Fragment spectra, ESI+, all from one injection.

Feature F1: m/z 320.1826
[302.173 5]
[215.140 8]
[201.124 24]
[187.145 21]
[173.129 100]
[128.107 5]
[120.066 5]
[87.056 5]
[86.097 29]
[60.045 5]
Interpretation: C13H26N3O6+; most likely C13H25N3O6 as [M+H]+. No structure assigned. Class: Polypeptides. It comes off at 8.2 min. Collision energy 30.
Peaks: 60.045 C2H6NO+; 86.097 C5H12N+; 87.056 C3H7N2O+; 120.066 C4H10NO3+; 128.107 C7H14NO+; 173.129 C8H17N2O2+; 187.145 C9H19N2O2+; 201.124 C9H17N2O3+; 215.140 C10H19N2O3+; 302.173 C13H24N3O5+
Structure candidates for C13H25N3O6 [M+H]+, most likely first: Thr-Leu-Ser, CC(C)CC(NC(=O)C(N)C(C)O)C(=O)NC(CO)C(=O)O (0.06); Ser-Leu-Thr, CC(C)CC(NC(=O)C(N)CO)C(=O)NC(C(=O)O)C(C)O (0.04); something else (0.90)

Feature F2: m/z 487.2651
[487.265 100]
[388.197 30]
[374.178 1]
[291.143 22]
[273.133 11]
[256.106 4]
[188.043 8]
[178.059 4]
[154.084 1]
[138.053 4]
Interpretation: C22H36N6NaO5+; most likely C22H36N6O5 as [M+Na]+. No structure assigned. Class: Polypeptides. This ion alone may not settle the call. It comes off at 8.2 min. Collision energy 30.
Peaks: 138.053 C5H9NNaO2+; 178.059 C6H9N3NaO2+; 188.043 C7H7N3NaO2+; 256.106 C12H15N3NaO2+; 273.133 C12H18N4NaO2+; 291.143 C12H20N4NaO3+; 388.197 C17H27N5NaO4+; 487.265 precursor

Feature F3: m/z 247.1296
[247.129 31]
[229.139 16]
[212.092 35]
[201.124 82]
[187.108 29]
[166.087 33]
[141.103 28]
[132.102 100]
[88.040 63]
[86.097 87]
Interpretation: Formula C10H18N2O5, ion [M+H]+. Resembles aspartylleucine (CC(C)CC(NC(=O)C(N)CC(=O)O)C(=O)O) but not peak for peak; possibly an isomer. Class: Organic acids and derivatives / Carboxylic acids and derivatives. It comes off at 8.2 min. Collision energy 30.
Peaks: 86.097 C5H12N+; 88.040 C3H6NO2+; 132.102 C6H14NO2+; 141.103 C7H13N2O+; 166.087 C9H12NO2+; 187.108 C8H15N2O3+; 201.124 C9H17N2O3+; 212.092 C10H14NO4+; 247.129 precursor

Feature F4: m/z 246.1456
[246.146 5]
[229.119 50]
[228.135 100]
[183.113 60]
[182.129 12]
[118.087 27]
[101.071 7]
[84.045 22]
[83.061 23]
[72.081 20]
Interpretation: C10H20N3O4+; most likely C10H19N3O4 as [M+H]+. No structure assigned. Class: Carboxylic acids and derivatives. It comes off at 8.2 min. Collision energy 30.
Peaks: 72.081 C4H10N+; 83.061 C4H7N2+; 84.045 C4H6NO+; 101.071 C4H9N2O+; 118.087 C5H12NO2+; 182.129 C9H16N3O+; 183.113 C9H15N2O2+; 228.135 C10H18N3O3+; 229.119 C10H17N2O4+; 246.146 precursor
Structure candidates for C10H19N3O4 [M+H]+, most likely first: Glutaminyl-Valine, CC(C)C(NC(=O)C(N)CCC(N)=O)C(=O)O (0.45); something else (0.55)

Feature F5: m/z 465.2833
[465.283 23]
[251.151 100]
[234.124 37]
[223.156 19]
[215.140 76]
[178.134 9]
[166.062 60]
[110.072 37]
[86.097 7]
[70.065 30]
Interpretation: C22H37N6O5+; most likely C22H36N6O5 as [M+H]+. No structure assigned. Class: Polypeptides. It comes off at 8.2 min. Collision energy 30.
Peaks: 70.065 C4H8N+; 86.097 C5H12N+; 110.072 C5H8N3+; 166.062 C7H8N3O2+; 178.134 C10H16N3+; 215.140 C10H19N2O3+; 223.156 C11H19N4O+; 234.124 C12H16N3O2+; 251.151 C12H19N4O2+; 465.283 precursor
Structure candidates for C22H36N6O5 [M+H]+, most likely first: CC(C)CC(N)C(=O)NC(Cc1cnc[nH]1)C(=O)N1CCCC1C(=O)NC(C(=O)O)C(C)C (in silico) (0.12); CCC(C)C(N)C(=O)NC(Cc1cnc[nH]1)C(=O)N1CCCC1C(=O)NC(C(=O)O)C(C)C (in silico) (0.05); something else (0.83)

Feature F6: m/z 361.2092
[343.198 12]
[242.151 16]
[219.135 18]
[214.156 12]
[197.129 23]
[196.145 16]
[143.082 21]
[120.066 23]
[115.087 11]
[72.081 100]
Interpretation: C15H29N4O6+; most likely C15H28N4O6 as [M+H]+. No structure assigned. Class: Polypeptides. It comes off at 8.2 min. Collision energy 30.
Peaks: 72.081 C4H10N+; 115.087 C5H11N2O+; 120.066 C4H10NO3+; 143.082 C6H11N2O2+; 196.145 C10H18N3O+; 197.129 C10H17N2O2+; 214.156 C10H20N3O2+; 219.135 C9H19N2O4+; 242.151 C11H20N3O3+; 343.198 C15H27N4O5+
Structure candidates for C15H28N4O6 [M+H]+, most likely first: CC(N)C(=O)NC(C)C(=O)NC(C(=O)NC(C(=O)O)C(C)O)C(C)C (in silico) (0.14); something else (0.86)

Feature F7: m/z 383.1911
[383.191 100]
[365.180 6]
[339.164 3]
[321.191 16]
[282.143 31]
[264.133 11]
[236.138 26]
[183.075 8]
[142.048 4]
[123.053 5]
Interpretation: C15H28N4NaO6+; most likely C15H28N4O6 as [M+Na]+. No structure assigned. It comes off at 8.2 min. Collision energy 30.
Peaks: 123.053 C4H8N2NaO+; 142.048 C4H9NNaO3+; 183.075 C6H12N2NaO3+; 236.138 C10H19N3NaO2+; 264.133 C11H19N3NaO3+; 282.143 C11H21N3NaO4+; 321.191 C14H26N4NaO3+; 339.164 C13H24N4NaO5+; 365.180 C15H26N4NaO5+; 383.191 precursor

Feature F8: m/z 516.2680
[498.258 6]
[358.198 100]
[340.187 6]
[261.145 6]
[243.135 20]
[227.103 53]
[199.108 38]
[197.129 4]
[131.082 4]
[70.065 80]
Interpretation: C22H38N5O9+; most likely C22H37N5O9 as [M+H]+. No structure assigned. It comes off at 8.3 min. Collision energy 30.
Peaks: 70.065 C4H8N+; 199.108 C9H15N2O3+; 227.103 C10H15N2O4+; 243.135 C11H19N2O4+; 261.145 C11H21N2O5+; 340.187 C16H26N3O5+; 358.198 C16H28N3O6+; 498.258 C22H36N5O8+

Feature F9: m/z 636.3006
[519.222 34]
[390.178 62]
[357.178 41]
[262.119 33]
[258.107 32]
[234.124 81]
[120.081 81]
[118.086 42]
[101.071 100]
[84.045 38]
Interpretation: C28H42N7O10+; most likely C28H41N7O10 as [M+H]+. No structure assigned. Class: Carboxylic acids and derivatives. It comes off at 8.3 min. Collision energy 30.
Peaks: 84.045 C4H6NO+; 101.071 C4H9N2O+; 118.086 C5H12NO2+; 120.081 C8H10N+; 234.124 C12H16N3O2+; 258.107 C8H14N6O4+•; 262.119 C13H16N3O3+; 357.178 C15H25N4O6+; 390.178 C18H24N5O5+
Structure candidates for C28H41N7O10 [M+H]+, most likely first: CC(C)C(NC(=O)C(CCC(=O)O)NC(=O)C(CCC(N)=O)NC(=O)C(Cc1ccccc1)NC(=O)C(N)CC(N)=O)C(=O)O (in silico) (0.22); something else (0.78)

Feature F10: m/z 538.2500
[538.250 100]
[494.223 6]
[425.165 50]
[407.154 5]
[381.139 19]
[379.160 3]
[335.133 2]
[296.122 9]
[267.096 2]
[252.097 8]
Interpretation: C22H37N5NaO9+; most likely C22H37N5O9 as [M+Na]+. No structure assigned. This ion alone may not settle the call. It comes off at 8.3 min. Collision energy 30.
Peaks: 252.097 C9H15N3NaO4+; 267.096 C10H16N2NaO5+; 296.122 C11H19N3NaO5+; 335.133 C13H20N4NaO5+; 379.160 C15H24N4NaO6+; 381.139 C14H22N4NaO7+; 407.154 C16H24N4NaO7+; 425.165 C16H26N4NaO8+; 494.223 C20H33N5NaO8+; 538.250 precursor

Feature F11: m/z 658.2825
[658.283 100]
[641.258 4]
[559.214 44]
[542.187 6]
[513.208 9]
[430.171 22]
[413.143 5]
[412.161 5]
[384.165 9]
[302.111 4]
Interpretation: C28H41N7NaO10+; most likely C28H41N7O10 as [M+Na]+. No structure assigned. This ion alone may not settle the call. It comes off at 8.3 min. Collision energy 30.
Peaks: 513.208 C22H30N6NaO7+; 542.187 C23H29N5NaO9+; 559.214 C23H32N6NaO9+; 658.283 precursor

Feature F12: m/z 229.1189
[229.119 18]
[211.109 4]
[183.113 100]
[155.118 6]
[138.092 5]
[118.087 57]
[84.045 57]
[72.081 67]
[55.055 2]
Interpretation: Composition C10H17N2O4+; not identified further. Class: Carboxylic acids and derivatives. It comes off at 8.3 min. Collision energy 30.
Peaks: 72.081 C4H10N+; 84.045 C4H6NO+; 118.087 C5H12NO2+; 138.092 C8H12NO+; 155.118 C8H15N2O+; 183.113 C9H15N2O2+; 229.119 precursor

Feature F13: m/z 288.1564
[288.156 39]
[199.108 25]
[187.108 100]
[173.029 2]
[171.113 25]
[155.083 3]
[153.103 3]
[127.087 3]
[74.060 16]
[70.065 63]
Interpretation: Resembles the [M+H]+ spectrum of H-thr-pro-oh (CC(O)C(N)C(=O)N1CCCC1C(=O)O, m/z 217.1183); the precursor differs by +C3H5NO. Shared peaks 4, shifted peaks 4. Likely C12H21N3O5, observed as [M+H]+. The link is tentative. It comes off at 8.3 min. Collision energy 30.
Peaks: 70.065 C4H8N+; 74.060 C3H8NO+; 127.087 C6H11N2O+; 153.103 C8H13N2O+; 171.113 C8H15N2O2+; 187.108 C8H15N2O3+; 199.108 C9H15N2O3+; 288.156 precursor

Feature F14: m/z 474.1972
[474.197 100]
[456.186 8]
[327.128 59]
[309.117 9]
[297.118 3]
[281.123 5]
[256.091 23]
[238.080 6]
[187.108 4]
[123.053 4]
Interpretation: C20H29N5NaO7+; most likely C20H29N5O7 as [M+Na]+. No structure assigned. Class: Polypeptides. This ion alone may not settle the call. It comes off at 8.3 min. Collision energy 30.
Peaks: 123.053 C4H8N2NaO+; 187.108 C8H15N2O3+; 238.080 C8H13N3NaO4+; 256.091 C8H15N3NaO5+; 281.123 C10H18N4NaO4+; 297.118 C10H18N4NaO5+; 309.117 C11H18N4NaO5+; 327.128 C11H20N4NaO6+; 456.186 C20H27N5NaO6+; 474.197 precursor

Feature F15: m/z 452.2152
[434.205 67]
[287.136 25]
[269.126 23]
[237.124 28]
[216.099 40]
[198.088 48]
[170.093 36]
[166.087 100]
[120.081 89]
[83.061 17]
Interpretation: C20H30N5O7+; most likely C20H29N5O7 as [M+H]+. No structure assigned. Class: Polypeptides. It comes off at 8.3 min. Collision energy 30.
Peaks: 83.061 C4H7N2+; 120.081 C8H10N+; 166.087 C9H12NO2+; 170.093 C7H12N3O2+; 198.088 C8H12N3O3+; 216.099 C8H14N3O4+; 237.124 C12H17N2O3+; 269.126 C11H17N4O4+; 287.136 C11H19N4O5+; 434.205 C20H28N5O6+
Structure candidates for C20H29N5O7 [M+H]+, most likely first: CC(NC(=O)C(CO)NC(=O)C(N)CCC(N)=O)C(=O)NC(Cc1ccccc1)C(=O)O (in silico) (0.20); something else (0.80)

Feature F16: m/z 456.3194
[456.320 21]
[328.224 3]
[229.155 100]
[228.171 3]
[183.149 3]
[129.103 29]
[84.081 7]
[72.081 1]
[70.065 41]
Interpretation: C22H42N5O5+; most likely C22H41N5O5 as [M+H]+. No structure assigned. Class: Carboxylic acids and derivatives. It comes off at 8.3 min. Collision energy 30.
Peaks: 70.065 C4H8N+; 84.081 C5H10N+; 129.103 C6H13N2O+; 229.155 C11H21N2O3+; 456.320 precursor
Structure candidates for C22H41N5O5 [M+H]+, most likely first: CC(C)CC(NC(=O)C1CCCN1C(=O)C(NC(=O)C(N)CCCCN)C(C)C)C(=O)O (in silico) (0.07); CCC(C)C(NC(=O)C1CCCN1C(=O)C(NC(=O)C(N)CCCCN)C(C)C)C(=O)O (in silico) (0.05); something else (0.88)

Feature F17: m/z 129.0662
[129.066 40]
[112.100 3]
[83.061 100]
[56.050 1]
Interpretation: C5H9N2O2+; most likely C5H8N2O2 as [M+H]+. No structure assigned. Class: Carboxylic acids and derivatives. It comes off at 8.3 min. Collision energy 30.
Peaks: 83.061 C4H7N2+; 129.066 precursor
Structure candidates for C5H8N2O2 [M+H]+, most likely first: 3-methyl-4,5-dihydro-1H-pyrazole-5-carboxylic acid, CC1=NNC(C(=O)O)C1 (0.10); 2-Amino-4-cyanobutanoic acid, N#CCCC(N)C(=O)O (0.06); 2-methyl-4,5-dihydro-1H-imidazole-5-carboxylic acid, CC1=NCC(C(=O)O)N1 (0.05); 1,4,5,6-tetrahydropyridazine-6-carboxylic acid, O=C(O)C1CCC=NN1 (0.04); something else (0.75)

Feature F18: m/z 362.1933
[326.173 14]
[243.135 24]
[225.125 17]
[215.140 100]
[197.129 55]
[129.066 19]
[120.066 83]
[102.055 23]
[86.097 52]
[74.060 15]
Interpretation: C15H28N3O7+; most likely C15H27N3O7 as [M+H]+. No structure assigned. Class: Polypeptides. It comes off at 8.4 min. Collision energy 30.
Peaks: 74.060 C3H8NO+; 86.097 C5H12N+; 102.055 C4H8NO2+; 120.066 C4H10NO3+; 129.066 C5H9N2O2+; 197.129 C10H17N2O2+; 215.140 C10H19N2O3+; 225.125 C11H17N2O3+; 243.135 C11H19N2O4+; 326.173 C15H24N3O5+

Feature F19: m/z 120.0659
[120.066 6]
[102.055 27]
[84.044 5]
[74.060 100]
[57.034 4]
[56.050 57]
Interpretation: Composition C4H10NO3+; not identified further. Class: Carboxylic acids and derivatives. It comes off at 8.4 min. Collision energy 30.
Peaks: 56.050 C3H6N+; 74.060 C3H8NO+; 84.044 C4H6NO+; 102.055 C4H8NO2+; 120.066 precursor

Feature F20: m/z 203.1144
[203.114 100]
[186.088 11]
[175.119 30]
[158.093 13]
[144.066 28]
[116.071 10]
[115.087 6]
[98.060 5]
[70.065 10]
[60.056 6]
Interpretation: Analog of C4:0 N-Acyl Arginine (CCCC(=O)NC(CCCN=C(N)N)C(=O)O); mass difference -42.0470, -C3H6. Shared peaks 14, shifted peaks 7. Likely C7H14N4O3, observed as [M+H]+. It comes off at 8.4 min. Collision energy 30.
Peaks: 70.065 C4H8N+; 98.060 C5H8NO+; 115.087 C5H11N2O+; 116.071 C5H10NO2+; 144.066 C6H10NO3+; 158.093 C6H12N3O2+; 175.119 C6H15N4O2+; 186.088 C7H12N3O3+; 203.114 precursor

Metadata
Source: Homo sapiens
Mass spectrometer: Thermo Q Exactive Plus Orbitrap
Study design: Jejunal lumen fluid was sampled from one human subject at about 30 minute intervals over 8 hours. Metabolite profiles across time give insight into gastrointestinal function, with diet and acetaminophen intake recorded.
Material: jejunum lumen supernatant
Time: time point 3
Method: HILIC, positive mode
Run details: factor: Time point 3
Title: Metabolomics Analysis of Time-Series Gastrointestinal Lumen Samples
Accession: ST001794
